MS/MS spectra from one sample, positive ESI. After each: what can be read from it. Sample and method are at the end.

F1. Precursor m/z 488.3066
127.076: 100 C7H11O2+;
89.060: 85 C4H9O2+;
133.086: 61 C6H13O3+;
103.039: 59 C4H7O3+;
435.166: 22;
227.127: 21 C12H19O4+;
177.113: 19 C8H17O4+;
87.044: 19 C4H7O2+;
453.185: 17;
131.070: 15 C6H11O3+;
389.162: 15;
153.091: 14 C9H13O2+;
99.044: 14 C5H7O2+;
417.151: 13
-> Ion C21H46NO11+, likely [M+NH4]+ of C21H42O11; structure open. Retention time: 285 s.

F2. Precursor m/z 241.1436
223.133: 100 C13H19O3+;
181.122: 94 C11H17O2+;
241.144: 53 C13H21O4+ precursor;
165.091: 41 C10H13O2+;
107.086: 40 C8H11+;
111.080: 37 C7H11O+;
97.028: 33;
125.096: 28 C8H13O+;
139.075: 27 C8H11O2+;
163.112: 27 C11H15O+;
83.086: 19 C6H11+;
135.117: 18 C10H15+;
169.122: 18 C10H17O2+;
121.101: 17 C9H13+
-> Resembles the [M+H]+ spectrum of 2-((1S)-1-Hydroxypentyl)-4-methoxy-2,3-dihydropyran-6-one (CCCCC(O)C1CC(OC)=CC(=O)O1, m/z 215.1278); the precursor differs by +C2H2. Formula C13H20O4, [M+H]+. The formula is firmer than the structure. Retention time: 294 s.

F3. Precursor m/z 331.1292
331.129: 100 C17H19N2O5+ precursor;
313.118: 34 C17H17N2O4+;
285.123: 18 C16H17N2O3+;
257.092: 10 C14H13N2O3+;
257.128: 9 C15H17N2O2+;
229.098: 9 C13H13N2O2+;
271.108: 9 C15H15N2O3+;
162.055: 7 C9H8NO2+;
303.134: 7 C16H19N2O4+;
275.139: 6 C15H19N2O3+;
189.066: 6 C10H9N2O2+;
295.108: 6 C17H15N2O3+;
243.113: 6 C14H15N2O2+;
215.082: 5 C12H11N2O2+
-> Ion formula C17H19N2O5+; adduct and structure open. Retention time: 295 s.

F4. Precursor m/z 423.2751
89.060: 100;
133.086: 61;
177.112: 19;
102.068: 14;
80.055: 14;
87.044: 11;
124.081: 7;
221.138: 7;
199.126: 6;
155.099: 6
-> No annotation. Retention time: 301 s.

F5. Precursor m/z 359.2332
359.234: 100 C21H31N2O3+ precursor;
205.134: 76 C12H17N2O+;
149.096: 28 C10H13O+;
161.096: 23 C11H13O+;
133.101: 22 C10H13+;
107.086: 21 C8H11+;
164.107: 20 C10H14NO+;
135.081: 19 C9H11O+;
122.097: 17 C8H12N+;
176.107: 16 C11H14NO+;
196.134: 11 C11H18NO2+;
146.096: 10 C10H12N+;
85.040: 10 C3H5N2O+;
160.112: 10 C11H14N+
-> Ion C21H31N2O3+, likely [M+H]+ of C21H30N2O3; structure open. Retention time: 306 s.

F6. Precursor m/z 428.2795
428.280: 100 C26H38NO4+ precursor;
410.270: 47 C26H36NO3+;
158.097: 18 C11H12N+;
212.143: 17 C15H18N+;
392.259: 16 C26H34NO2+;
393.154: 13;
214.159: 10 C15H20N+;
215.167: 10 C15H21N+•;
375.144: 9;
347.149: 9;
105.070: 8 C8H9+;
160.112: 7 C11H14N+;
329.138: 7;
117.055: 7 C5H9O3+
-> Tentative composition C26H38NO4+. Retention time: 313 s.

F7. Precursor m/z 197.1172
155.107: 100 C9H15O2+;
197.117: 40 C11H17O3+ precursor;
109.101: 29 C8H13+;
107.086: 17 C8H11+;
125.096: 15 C8H13O+;
85.101: 7 C6H13+;
139.075: 6 C8H11O2+;
165.074: 6;
179.107: 6 C11H15O2+;
137.096: 6 C9H13O+;
111.080: 6 C7H11O+;
83.086: 5 C6H11+
-> Ion formula C11H17O3+; adduct and structure open. Retention time: 315 s.

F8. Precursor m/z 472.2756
141.091: 100 C8H13O2+;
103.039: 39 C4H7O3+;
89.060: 19 C4H9O2+;
133.086: 15 C6H13O3+;
87.044: 13 C4H7O2+;
229.144: 11 C12H21O4+;
147.065: 5 C6H11O4+;
419.171: 4;
437.188: 4
-> Ion C20H42NO11+, likely [M+NH4]+ of C20H38O11; structure open. Retention time: 319 s.

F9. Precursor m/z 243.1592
155.107: 100 C9H15O2+;
113.096: 45 C7H13O+;
123.080: 29 C8H11O+;
97.065: 27 C6H9O+;
149.096: 17 C10H13O+;
95.086: 16 C7H11+;
121.101: 13 C9H13+;
107.086: 13 C8H11+;
207.138: 13 C13H19O2+;
141.091: 10 C8H13O2+;
147.117: 9 C11H15+;
180.110: 6;
167.107: 6 C10H15O2+;
137.096: 5 C9H13O+
-> Ion C13H23O4+, likely [M+H]+ of C13H22O4; structure open. Retention time: 323 s.

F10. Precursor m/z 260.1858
155.107: 100 C9H15O2+;
113.096: 18 C7H13O+;
97.065: 11 C6H9O+;
207.138: 9 C13H19O2+;
123.080: 9 C8H11O+;
243.159: 9 C13H23O4+;
95.086: 7 C7H11+;
129.091: 7 C7H13O2+;
149.096: 7 C10H13O+;
109.101: 6 C8H13+;
225.149: 5 C13H21O3+;
147.117: 5 C11H15+;
121.101: 4 C9H13+;
141.091: 4 C8H13O2+
-> Ion formula C13H26NO4+; adduct and structure open. Retention time: 323 s.

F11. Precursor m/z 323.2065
155.107: 100 C9H15O2+;
89.060: 60 C4H9O2+;
133.086: 18 C6H13O3+;
99.044: 14 C5H7O2+;
177.112: 12 C8H17O4+;
305.176: 9;
305.139: 7;
259.133: 7;
83.086: 7 C6H11+;
287.164: 6;
111.081: 5 C7H11O+;
195.122: 5 C8H19O5+;
277.144: 5;
217.122: 5
-> Ion C15H31O7+, likely [M+H]+ of C15H30O7; structure open. Retention time: 324 s.

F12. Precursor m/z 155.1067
113.096: 100 C7H13O+;
97.065: 46 C6H9O+;
95.086: 22 C7H11+;
155.107: 13 C9H15O2+ precursor;
109.101: 4 C8H13+
-> Ion formula C9H15O2+; adduct and structure open. Retention time: 325 s.

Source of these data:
Source given for the study: Ocean Environmental Samples
MS platform: Q Exactive
Method: Q Exactive
Dataset: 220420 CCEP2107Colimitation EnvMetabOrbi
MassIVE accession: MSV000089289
